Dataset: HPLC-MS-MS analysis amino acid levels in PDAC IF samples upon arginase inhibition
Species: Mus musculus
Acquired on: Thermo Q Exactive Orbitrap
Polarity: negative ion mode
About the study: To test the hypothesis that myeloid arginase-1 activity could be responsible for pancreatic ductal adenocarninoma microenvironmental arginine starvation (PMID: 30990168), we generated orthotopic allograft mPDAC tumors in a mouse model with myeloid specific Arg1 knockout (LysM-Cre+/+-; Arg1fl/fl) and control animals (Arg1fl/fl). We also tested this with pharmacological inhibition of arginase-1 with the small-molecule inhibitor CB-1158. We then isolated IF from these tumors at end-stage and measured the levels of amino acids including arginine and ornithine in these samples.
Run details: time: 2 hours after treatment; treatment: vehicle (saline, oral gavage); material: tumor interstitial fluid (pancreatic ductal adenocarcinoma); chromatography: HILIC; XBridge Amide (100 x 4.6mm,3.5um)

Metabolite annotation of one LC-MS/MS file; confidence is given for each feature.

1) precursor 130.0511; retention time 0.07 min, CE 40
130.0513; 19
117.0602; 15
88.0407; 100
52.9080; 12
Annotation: Composition C5H8NO3-; not identified further. Estimated probability 0.97.
Fragment ions: 130.0513 = C5H8NO3- precursor; 88.0407 = C3H6NO2- (C2H2O lost)

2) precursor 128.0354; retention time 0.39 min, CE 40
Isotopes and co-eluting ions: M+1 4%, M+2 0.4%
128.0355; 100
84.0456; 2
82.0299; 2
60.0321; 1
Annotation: Composition C5H6NO3-; not identified further. Estimated probability 1.00.
Fragment ions: 128.0355 = C5H6NO3- precursor; 84.0456 = C4H6NO- (CO2 lost); 82.0299 = C4H4NO- (CH2O2 lost)

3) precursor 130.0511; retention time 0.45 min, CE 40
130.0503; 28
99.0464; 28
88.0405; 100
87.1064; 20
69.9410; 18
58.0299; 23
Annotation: Composition C5H8NO3-; not identified further. Likely class: Carboxylic acids and derivatives. Estimated probability 0.92.
Fragment ions: 130.0503 = C5H8NO3- precursor; 88.0405 = C3H6NO2- (C2H2O lost); 58.0299 = C2H4NO- (C3H4O2 lost)

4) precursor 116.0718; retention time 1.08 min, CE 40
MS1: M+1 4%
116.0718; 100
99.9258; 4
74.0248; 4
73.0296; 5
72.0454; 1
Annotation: Composition C5H10NO2-; not identified further. Likely class: Carboxylic acids and derivatives. Estimated probability 1.00.
Fragment ions: 116.0718 = C5H10NO2- precursor; 74.0248 = C2H4NO2- (C3H6 lost); 73.0296 = C3H5O2- (C2H5N lost); 72.0454 = C3H6NO- (C2H4O lost)

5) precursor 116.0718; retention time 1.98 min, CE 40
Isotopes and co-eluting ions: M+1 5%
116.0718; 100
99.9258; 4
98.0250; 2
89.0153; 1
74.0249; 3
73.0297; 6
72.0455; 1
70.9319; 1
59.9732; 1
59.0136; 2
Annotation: Composition C5H10NO2-; not identified further. Likely class: Carboxylic acids and derivatives. Estimated probability 1.00.
Fragment ions: 116.0718 = C5H10NO2- precursor; 74.0249 = C2H4NO2- (C3H6 lost); 73.0297 = C3H5O2- (C2H5N lost); 72.0455 = C3H6NO- (C2H4O lost); 59.0136 = C2H3O2- (C3H7N lost)

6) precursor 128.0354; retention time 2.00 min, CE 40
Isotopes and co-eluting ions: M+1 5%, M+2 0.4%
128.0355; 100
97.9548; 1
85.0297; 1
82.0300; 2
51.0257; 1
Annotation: Composition C5H6NO3-; not identified further. Estimated probability 1.00.
Fragment ions: 128.0355 = C5H6NO3- precursor; 85.0297 = C4H5O2- (HNCO lost); 82.0300 = C4H4NO- (CH2O2 lost)

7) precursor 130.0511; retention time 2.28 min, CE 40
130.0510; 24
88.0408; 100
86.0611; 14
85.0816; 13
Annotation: Composition C5H8NO3-; not identified further. Estimated probability 0.94.
Fragment ions: 130.0510 = C5H8NO3- precursor; 88.0408 = C3H6NO2- (C2H2O lost); 86.0611 = C4H8NO- (CO2 lost)

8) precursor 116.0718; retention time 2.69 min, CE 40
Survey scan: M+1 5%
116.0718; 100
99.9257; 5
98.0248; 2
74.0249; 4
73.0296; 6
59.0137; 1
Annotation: Composition C5H10NO2-; not identified further. Likely class: Carboxylic acids and derivatives. Estimated probability 1.00.
Fragment ions: 116.0718 = C5H10NO2- precursor; 74.0249 = C2H4NO2- (C3H6 lost); 73.0296 = C3H5O2- (C2H5N lost); 59.0137 = C2H3O2- (C3H7N lost)

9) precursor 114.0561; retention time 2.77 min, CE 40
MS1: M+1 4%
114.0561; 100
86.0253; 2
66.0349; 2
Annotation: [M-H]- of C5H9NO2: Proline, O=C(O)C1CCCN1, or an isomer much like it. Likely class: Carboxylic acids and derivatives. Estimated probability 0.95.
Candidates for C5H9NO2 [M-H]-, with the chance of each: Proline, O=C(O)C1CCCN1 (0.48); other (0.52)
Fragment ions: 114.0561 = C5H8NO2- precursor; 86.0253 = C3H4NO2- (C2H4 lost); 66.0349 = C4H4N- (CH4O2 lost)

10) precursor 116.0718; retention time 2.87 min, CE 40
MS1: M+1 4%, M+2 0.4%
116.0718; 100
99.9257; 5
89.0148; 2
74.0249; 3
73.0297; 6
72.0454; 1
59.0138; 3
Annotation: Composition C5H10NO2-; not identified further. Likely class: Carboxylic acids and derivatives. Estimated probability 1.00.
Fragment ions: 116.0718 = C5H10NO2- precursor; 74.0249 = C2H4NO2- (C3H6 lost); 73.0297 = C3H5O2- (C2H5N lost); 72.0454 = C3H6NO- (C2H4O lost); 59.0138 = C2H3O2- (C3H7N lost)

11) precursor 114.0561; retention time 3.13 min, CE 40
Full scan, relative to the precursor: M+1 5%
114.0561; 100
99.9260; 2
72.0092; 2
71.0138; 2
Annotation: Composition C5H8NO2-; not identified further. Estimated probability 0.92.
Fragment ions: 114.0561 = C5H8NO2- precursor; 72.0092 = C2H2NO2- (C3H6 lost); 71.0138 = C3H3O2- (C2H5N lost)

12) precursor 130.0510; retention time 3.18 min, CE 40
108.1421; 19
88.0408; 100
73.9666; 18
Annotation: Composition C5H8NO3-; not identified further. Estimated probability 0.92.
Fragment ions: 88.0408 = C3H6NO2- (C2H2O lost)
